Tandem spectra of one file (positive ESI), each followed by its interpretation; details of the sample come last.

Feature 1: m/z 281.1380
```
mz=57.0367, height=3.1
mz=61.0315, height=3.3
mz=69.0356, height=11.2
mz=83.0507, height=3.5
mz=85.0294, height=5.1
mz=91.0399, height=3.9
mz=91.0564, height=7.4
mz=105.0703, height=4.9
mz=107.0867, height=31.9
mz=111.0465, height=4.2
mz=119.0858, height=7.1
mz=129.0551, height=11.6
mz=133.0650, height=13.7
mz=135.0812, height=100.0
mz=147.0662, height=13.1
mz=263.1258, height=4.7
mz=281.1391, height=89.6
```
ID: The ion is C15H21O5+. It comes off at 37 s.
Annotated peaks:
85.0294 C4H5O2+
105.0703 C8H9+
107.0867 C8H11+
119.0858 C9H11+
129.0551 C6H9O3+
133.0650 C9H9O+
135.0812 C9H11O+
147.0662 C6H11O4+
281.1391 precursor

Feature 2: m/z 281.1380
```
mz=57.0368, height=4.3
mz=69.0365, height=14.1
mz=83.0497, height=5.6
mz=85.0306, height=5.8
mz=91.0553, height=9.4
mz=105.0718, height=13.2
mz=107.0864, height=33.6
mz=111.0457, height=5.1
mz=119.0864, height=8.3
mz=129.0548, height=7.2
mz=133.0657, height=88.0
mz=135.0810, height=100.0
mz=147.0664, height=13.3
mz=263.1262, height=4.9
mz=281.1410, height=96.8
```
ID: The ion is C15H21O5+. It comes off at 47 s.
Annotated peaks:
83.0497 C5H7O+
91.0553 C7H7+
107.0864 C8H11+
119.0864 C9H11+
129.0548 C6H9O3+
133.0657 C9H9O+
135.0810 C9H11O+
147.0664 C6H11O4+
281.1410 precursor

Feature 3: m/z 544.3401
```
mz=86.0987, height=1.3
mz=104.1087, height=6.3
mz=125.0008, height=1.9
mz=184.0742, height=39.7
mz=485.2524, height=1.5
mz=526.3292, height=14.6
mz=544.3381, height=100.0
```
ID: lysophosphatidylcholine; LPC 20:4; C28H50NO7P; [M+H]+. It comes off at 72 s.
Annotated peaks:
125.0008 C2H6O4P+
184.0742 C5H15NO4P+
526.3292 C28H49NO6P+
544.3381 precursor

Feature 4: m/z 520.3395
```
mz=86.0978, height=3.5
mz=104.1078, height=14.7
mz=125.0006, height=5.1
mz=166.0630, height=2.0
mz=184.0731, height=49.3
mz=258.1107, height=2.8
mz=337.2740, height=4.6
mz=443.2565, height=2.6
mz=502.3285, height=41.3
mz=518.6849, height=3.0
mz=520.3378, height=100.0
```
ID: LPC 18:2, C26H50NO7P, [M+H]+; lysophosphatidylcholine by its class-specific fragments. It comes off at 81 s.
Annotated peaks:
104.1078 C5H14NO+
125.0006 C2H6O4P+
166.0630 C5H13NO3P+
184.0731 C5H15NO4P+
258.1107 C8H21NO6P+
337.2740 C21H37O3+
443.2565 C23H40O6P+
502.3285 C26H49NO6P+
520.3378 precursor

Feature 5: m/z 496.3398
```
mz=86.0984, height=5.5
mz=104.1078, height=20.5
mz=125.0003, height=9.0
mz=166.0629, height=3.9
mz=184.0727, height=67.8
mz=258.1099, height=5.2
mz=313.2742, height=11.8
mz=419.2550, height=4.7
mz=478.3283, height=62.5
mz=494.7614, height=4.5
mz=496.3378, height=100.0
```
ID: LPC 16:0, C24H50NO7P, [M+H]+; lysophosphatidylcholine by its class-specific fragments. It comes off at 91 s.
Annotated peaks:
104.1078 C5H14NO+
125.0003 C2H6O4P+
166.0629 C5H13NO3P+
184.0727 C5H15NO4P+
258.1099 C8H21NO6P+
313.2742 C19H37O3+
419.2550 C21H40O6P+
478.3283 C24H49NO6P+
496.3378 precursor

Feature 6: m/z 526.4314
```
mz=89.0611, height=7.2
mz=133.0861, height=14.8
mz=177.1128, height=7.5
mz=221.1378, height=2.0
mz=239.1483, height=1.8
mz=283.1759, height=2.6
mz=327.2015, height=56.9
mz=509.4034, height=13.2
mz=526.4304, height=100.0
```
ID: Ion C27H60NO8+, likely [M+NH4]+ of C27H56O8; structure open. Class: Organooxygen compounds. It comes off at 112 s.
Annotated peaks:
283.1759 C12H27O7+
327.2015 C14H31O8+
509.4034 C27H57O8+
526.4304 precursor

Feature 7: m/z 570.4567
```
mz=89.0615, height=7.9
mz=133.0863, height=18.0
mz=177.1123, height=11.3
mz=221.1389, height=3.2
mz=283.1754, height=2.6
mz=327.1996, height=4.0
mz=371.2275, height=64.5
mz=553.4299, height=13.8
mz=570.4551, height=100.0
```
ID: Ion C29H64NO9+, likely [M+NH4]+ of C29H60O9; structure open. Class: Organooxygen compounds. It comes off at 119 s.
Chance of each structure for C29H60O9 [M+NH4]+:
CCCCCCCCCCCC(C)OCCOCCOCCOCCOCCOCCOCCOCCO, p=23%
CCCCCCCCCCCCCOCCOCCOCCOCCOCCOCCOCCOCCO, p=6%
CCCCCCC(CCCCCC)OCCOCCOCCOCCOCCOCCOCCOCCO (in silico), p=3%
something else, p=68%
Annotated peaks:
133.0863 C6H13O3+
177.1123 C8H17O4+
221.1389 C10H21O5+
283.1754 C12H27O7+
371.2275 C16H35O9+
553.4299 C29H61O9+
570.4551 precursor

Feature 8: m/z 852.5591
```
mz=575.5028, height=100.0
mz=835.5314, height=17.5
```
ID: [M+NH4]+ of PI 34:2, C43H79O13P (rule-based lipid annotation). It comes off at 325 s.
Annotated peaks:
575.5028 C37H67O4+
835.5314 C43H80O13P+

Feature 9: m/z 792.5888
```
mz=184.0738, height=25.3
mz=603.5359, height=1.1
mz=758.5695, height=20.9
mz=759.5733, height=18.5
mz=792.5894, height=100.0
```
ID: ether phosphatidylcholine; PC O-38:6; C46H82NO7P; [M+H]+. Sum composition; the individual chains are not resolved. It comes off at 373 s.
Annotated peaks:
184.0738 C5H15NO4P+
603.5359 C39H71O4+
792.5894 precursor

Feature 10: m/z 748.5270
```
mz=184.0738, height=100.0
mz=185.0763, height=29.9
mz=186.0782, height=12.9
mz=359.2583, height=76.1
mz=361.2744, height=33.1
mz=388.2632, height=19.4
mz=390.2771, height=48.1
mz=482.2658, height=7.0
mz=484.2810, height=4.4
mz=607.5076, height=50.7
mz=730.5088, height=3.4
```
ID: The ion is C43H75NO7P+. Class: Glycerophospholipids. It comes off at 379 s.
Annotated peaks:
184.0738 C5H15NO4P+
359.2583 C23H35O3+
361.2744 C23H37O3+
390.2771 C20H41NO4P+
482.2658 C25H41NO6P+
484.2810 C25H43NO6P+

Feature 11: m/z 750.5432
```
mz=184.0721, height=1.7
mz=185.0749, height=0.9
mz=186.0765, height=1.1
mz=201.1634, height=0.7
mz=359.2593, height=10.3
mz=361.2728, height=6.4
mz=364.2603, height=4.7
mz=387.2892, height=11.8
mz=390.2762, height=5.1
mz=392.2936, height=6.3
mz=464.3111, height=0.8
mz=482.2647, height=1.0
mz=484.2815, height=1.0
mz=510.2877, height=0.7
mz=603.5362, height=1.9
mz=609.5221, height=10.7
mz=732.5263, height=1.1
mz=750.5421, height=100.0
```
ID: The ion is C43H77NO7P+. Class: Glycerophospholipids. It comes off at 415 s.
Annotated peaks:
186.0765 C8H12NO4+
201.1634 C15H21+
359.2593 C23H35O3+
361.2728 C23H37O3+
364.2603 C18H39NO4P+
387.2892 C25H39O3+
390.2762 C20H41NO4P+
484.2815 C25H43NO6P+
603.5362 C39H71O4+
750.5421 precursor

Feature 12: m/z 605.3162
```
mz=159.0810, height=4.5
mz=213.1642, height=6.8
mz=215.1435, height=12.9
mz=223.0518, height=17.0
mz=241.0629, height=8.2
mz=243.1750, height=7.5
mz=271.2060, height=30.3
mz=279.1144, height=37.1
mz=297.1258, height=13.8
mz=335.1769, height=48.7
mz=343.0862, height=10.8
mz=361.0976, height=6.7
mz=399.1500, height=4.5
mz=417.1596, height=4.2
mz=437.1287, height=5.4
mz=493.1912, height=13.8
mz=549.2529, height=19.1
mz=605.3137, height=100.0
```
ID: Tentative: Bis (2,4-di-tert-butylphenyl) pentaerythritol diphosphite (C33H50O6P2, [M+H]+), CC(C)(C)c1ccc(OP2OCC3(CO2)COP(Oc2ccc(C(C)(C)C)cc2C(C)(C)C)OC3)c(C(C)(C)C)c1, or a close isomer. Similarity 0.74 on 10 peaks. It comes off at 435 s.
Annotated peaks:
159.0810 C11H11O+
213.1642 C16H21+
215.1435 C15H19O+
223.0518 C11H12O3P+
243.1750 C17H23O+
271.2060 C19H27O+
605.3137 precursor

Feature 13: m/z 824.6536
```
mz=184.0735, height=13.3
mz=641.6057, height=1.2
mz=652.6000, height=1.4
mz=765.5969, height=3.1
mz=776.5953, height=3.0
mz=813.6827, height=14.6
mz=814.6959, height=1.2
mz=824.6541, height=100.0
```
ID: ether phosphatidylcholine; PC O-40:4; C48H90NO7P; [M+H]+. It comes off at 464 s.
Annotated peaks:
184.0735 C5H15NO4P+
776.5953 C46H83NO6P+
824.6541 precursor

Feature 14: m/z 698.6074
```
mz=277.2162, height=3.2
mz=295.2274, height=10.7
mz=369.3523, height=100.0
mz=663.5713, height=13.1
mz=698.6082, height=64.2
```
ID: Ion C45H80NO4+, likely [M+NH4]+ of C45H76O4; structure open. Class: Steroids and steroid derivatives. It comes off at 509 s.
Annotated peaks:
295.2274 C18H31O3+
369.3523 C27H45+
663.5713 C45H75O3+
698.6082 precursor

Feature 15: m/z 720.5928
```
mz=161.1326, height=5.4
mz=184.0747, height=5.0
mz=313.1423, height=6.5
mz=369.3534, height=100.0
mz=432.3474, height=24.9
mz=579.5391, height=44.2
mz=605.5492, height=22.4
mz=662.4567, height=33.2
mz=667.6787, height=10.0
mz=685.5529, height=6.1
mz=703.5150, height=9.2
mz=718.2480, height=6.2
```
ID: The ion is C45H79NNaO4+. Another ion of the same compound would help confirm this. It comes off at 509 s.
Annotated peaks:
161.1326 C12H17+
184.0747 C10H11NNaO+
369.3534 C27H45+

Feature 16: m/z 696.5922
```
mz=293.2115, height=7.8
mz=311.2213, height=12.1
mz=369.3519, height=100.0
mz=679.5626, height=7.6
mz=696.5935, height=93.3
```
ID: Ion C45H78NO4+, likely [M+NH4]+ of C45H74O4; structure open. Class: Steroids and steroid derivatives. It comes off at 555 s.
Annotated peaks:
293.2115 C18H29O3+
311.2213 C18H31O4+
369.3519 C27H45+
696.5935 precursor

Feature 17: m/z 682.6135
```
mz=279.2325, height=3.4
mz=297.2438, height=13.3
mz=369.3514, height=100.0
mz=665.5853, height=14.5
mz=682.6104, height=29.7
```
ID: [M+NH4]+ of CE 18:2;O, C45H76O3. It comes off at 577 s.
Annotated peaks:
297.2438 C18H33O3+
369.3514 C27H45+
665.5853 C45H77O3+
682.6104 precursor

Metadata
Study design: Plasma untargeted metabolomics and lipidomics of scleroderma patients at low or high risk of pulmonary arterial hypertension (PAH) compared with healthy controls. High-risk patients underwent catheterization and were classed as normal, borderline or PAH. Blood was drawn at rest and at peak exercise.
Sample: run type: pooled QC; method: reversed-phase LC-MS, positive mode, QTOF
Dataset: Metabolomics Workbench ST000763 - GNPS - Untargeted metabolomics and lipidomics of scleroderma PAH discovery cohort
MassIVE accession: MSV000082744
